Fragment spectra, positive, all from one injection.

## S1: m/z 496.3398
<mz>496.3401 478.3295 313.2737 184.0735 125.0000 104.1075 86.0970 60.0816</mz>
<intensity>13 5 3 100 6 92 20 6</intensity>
<annotation>"C24H51NO7P+ precursor" "C24H49NO6P+" "" "C5H15NO4P+" "C2H6O4P+" "C5H14NO+" "C5H12N+" "C3H10N+"</annotation>
Annotation: Level 3: LPC 16:0 | C24H50NO7P | [M+H]+. The spectrum gives chain length, not branching or attachment site. Eluted at 326 s.

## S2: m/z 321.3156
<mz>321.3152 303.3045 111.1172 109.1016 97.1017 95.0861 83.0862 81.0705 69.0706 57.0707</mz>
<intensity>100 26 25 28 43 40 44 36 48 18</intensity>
<annotation>"C22H41O+ precursor" "C22H39+" "C8H15+" "C8H13+" "C7H13+" "C7H11+" "C6H11+" "C6H9+" "C5H9+" "C4H9+"</annotation>
Annotation: Composition C22H41O+; not identified further. (p = 1.00). Eluted at 360 s.

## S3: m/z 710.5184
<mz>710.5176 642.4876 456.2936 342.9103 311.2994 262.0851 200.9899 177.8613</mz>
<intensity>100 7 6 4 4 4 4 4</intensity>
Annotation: Not annotated. Eluted at 369 s.

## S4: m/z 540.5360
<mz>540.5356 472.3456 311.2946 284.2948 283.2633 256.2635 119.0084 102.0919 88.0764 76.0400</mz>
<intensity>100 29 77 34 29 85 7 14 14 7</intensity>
<annotation>"C34H70NO3+ precursor" "" "C20H39O2+" "C18H38NO+" "C18H35O2+" "C16H34NO+" "" "C5H12NO+" "C4H10NO+" "C2H6NO2+"</annotation>
Annotation: Composition C34H70NO3+; not identified further. (p = 0.99). Eluted at 373 s.

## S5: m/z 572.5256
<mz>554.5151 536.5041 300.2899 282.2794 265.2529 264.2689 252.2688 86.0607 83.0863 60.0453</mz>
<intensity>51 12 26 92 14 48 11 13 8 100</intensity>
<annotation>"C34H68NO4+" "C34H66NO3+" "C18H38NO2+" "C18H36NO+" "C18H33O+" "C18H34N+" "C17H34N+" "C4H8NO+" "C6H11+" "C2H6NO+"</annotation>
Annotation: C34H70NO5+; most likely C34H69NO5 as [M+H]+. No structure assigned. (p = 0.98). Eluted at 381 s.

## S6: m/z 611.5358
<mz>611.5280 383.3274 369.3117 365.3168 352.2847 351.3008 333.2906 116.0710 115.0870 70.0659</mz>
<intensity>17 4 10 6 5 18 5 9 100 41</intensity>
<annotation>"" "C22H43N2O3+" "C21H41N2O3+" "C22H41N2O2+" "C21H38NO3+" "C21H39N2O2+" "C21H37N2O+" "C5H10NO2+" "C5H11N2O+" "C4H8N+"</annotation>
Annotation: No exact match. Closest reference: a known compound, CCCCCCCCCCCCCCC(=O)OC(CCCCCCC)CCCCCCC(=O)NC(CCCN)C(=O)O ([M+H]+ 597.5201), shifted by +14.0157 (+CH2). So [M+H]+ of C36H70N2O5. Probably one more CH2 (methylated form or homolog); the site is not known. The link is tentative. Eluted at 393 s.

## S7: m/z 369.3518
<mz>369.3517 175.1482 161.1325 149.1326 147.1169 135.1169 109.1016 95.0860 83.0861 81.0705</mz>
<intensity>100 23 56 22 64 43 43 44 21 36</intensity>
<annotation>"C27H45+ precursor" "C13H19+" "C12H17+" "C11H17+" "C11H15+" "C10H15+" "C8H13+" "C7H11+" "C6H11+" "C6H9+"</annotation>
Annotation: Composition C27H45+; not identified further. Class: Steroids and steroid derivatives. (p = 1.00). Eluted at 400 s.

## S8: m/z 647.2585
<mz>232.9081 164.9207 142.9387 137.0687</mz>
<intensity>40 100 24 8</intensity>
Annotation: No annotation. Eluted at 428 s.

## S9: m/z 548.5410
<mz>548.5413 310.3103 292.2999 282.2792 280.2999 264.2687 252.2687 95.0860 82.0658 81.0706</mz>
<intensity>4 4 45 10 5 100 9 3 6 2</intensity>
<annotation>"C36H70NO2+ precursor" "C20H40NO+" "C20H38N+" "C18H36NO+" "C19H38N+" "C18H34N+" "C17H34N+" "" "C5H8N+" ""</annotation>
Annotation: Lipid: Cer 36:1;O2 (C36H71NO3, [M+H-H2O]+). Eluted at 449 s.

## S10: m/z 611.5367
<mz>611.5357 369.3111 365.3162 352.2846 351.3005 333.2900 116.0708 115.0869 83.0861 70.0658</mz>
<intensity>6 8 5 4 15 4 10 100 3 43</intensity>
<annotation>"C36H71N2O5+ precursor" "C21H41N2O3+" "C22H41N2O2+" "C21H38NO3+" "C21H39N2O2+" "C21H37N2O+" "C5H10NO2+" "C5H11N2O+" "" "C4H8N+"</annotation>
Annotation: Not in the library, but it fragments like a known compound (CCCCCCCCCCCCCCC(=O)OC(CCCCCCC)CCCCCCC(=O)NC(CCCN)C(=O)O) offset by +14.0157 = +CH2. Formula C36H70N2O5, [M+H]+. Most simply one more CH2 (methylated form or homolog), position undetermined. The formula is firmer than the structure. Eluted at 462 s.

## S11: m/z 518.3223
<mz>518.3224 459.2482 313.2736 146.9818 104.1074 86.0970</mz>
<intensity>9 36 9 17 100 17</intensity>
<annotation>"C24H50NNaO7P+ precursor" "C21H41NaO7P+" "C19H37O3+" "C2H5NaO4P+" "C5H14NO+" "C5H12N+"</annotation>
Annotation: [M+Na]+ of LPC 16:0, C24H50NO7P; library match, given at the level the spectrum supports. Eluted at 463 s.

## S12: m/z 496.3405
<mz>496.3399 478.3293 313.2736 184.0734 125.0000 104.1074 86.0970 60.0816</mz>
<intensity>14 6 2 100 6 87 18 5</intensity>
<annotation>"C24H51NO7P+ precursor" "C24H49NO6P+" "" "C5H15NO4P+" "C2H6O4P+" "C5H14NO+" "C5H12N+" "C3H10N+"</annotation>
Annotation: LPC 16:0, C24H50NO7P, [M+H]+; lysophosphatidylcholine by its class-specific fragments. Eluted at 464 s.

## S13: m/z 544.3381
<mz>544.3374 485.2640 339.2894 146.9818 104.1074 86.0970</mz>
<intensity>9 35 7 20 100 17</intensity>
<annotation>"C26H52NNaO7P+ precursor" "C23H43NaO7P+" "C21H39O3+" "C2H5NaO4P+" "C5H14NO+" "C5H12N+"</annotation>
Annotation: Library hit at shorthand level: LPC 18:1 | C26H52NO7P | [M+Na]+. Double-bond position and branching are not determined. Eluted at 465 s.

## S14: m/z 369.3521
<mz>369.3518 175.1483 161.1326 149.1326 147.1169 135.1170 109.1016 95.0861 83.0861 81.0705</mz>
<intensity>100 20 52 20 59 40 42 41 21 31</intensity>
<annotation>"C27H45+ precursor" "C13H19+" "C12H17+" "C11H17+" "C11H15+" "C10H15+" "C8H13+" "C7H11+" "C6H11+" "C6H9+"</annotation>
Annotation: Composition C27H45+; not identified further. Class: Steroids and steroid derivatives. (p = 1.00). Eluted at 466 s.

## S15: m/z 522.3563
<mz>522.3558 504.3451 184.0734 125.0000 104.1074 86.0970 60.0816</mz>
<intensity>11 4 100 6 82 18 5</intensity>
<annotation>"C26H53NO7P+ precursor" "C26H51NO6P+" "C5H15NO4P+" "C2H6O4P+" "C5H14NO+" "C5H12N+" "C3H10N+"</annotation>
Annotation: lysophosphatidylcholine; LPC 18:1; C26H52NO7P; [M+H]+. The chain is known only by its carbons and double bonds. Eluted at 466 s.

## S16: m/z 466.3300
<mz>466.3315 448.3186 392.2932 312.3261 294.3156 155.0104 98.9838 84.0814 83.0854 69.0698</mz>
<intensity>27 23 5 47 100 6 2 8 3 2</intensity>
<annotation>"C23H49NO6P+ precursor" "C23H47NO5P+" "C20H43NO4P+" "C20H42NO+" "C20H40N+" "C3H8O5P+" "" "C5H10N+" "" ""</annotation>
Annotation: C23H49NO6P+; most likely C23H48NO6P as [M+H]+. No structure assigned. (p = 0.97). Eluted at 470 s.

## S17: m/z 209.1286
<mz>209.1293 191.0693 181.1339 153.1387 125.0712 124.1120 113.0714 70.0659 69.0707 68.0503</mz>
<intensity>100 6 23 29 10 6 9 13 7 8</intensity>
<annotation>"C11H17N2O2+ precursor" "" "C10H17N2O+" "C9H17N2+" "C6H9N2O+" "C8H14N+" "C5H9N2O+" "C4H8N+" "C5H9+" "C4H6N+"</annotation>
Annotation: Composition C11H17N2O2+; not identified further. Class: Carboxylic acids and derivatives. (p = 0.91). Eluted at 497 s.

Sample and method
Organism or sample type: Mus musculus
MS platform: Q Exactive
Study design: Mouse fecal samples from ApoE knockout mice were analysed by LC-MS/MS to validate novel bile acid conjugates annotated by the COSMIC workflow. Runs include synthetic bile acid standards, fecal samples and samples spiked with standards.
Material: feces
Treatment: no spike-in
Genotype: ApoE knockout
Title: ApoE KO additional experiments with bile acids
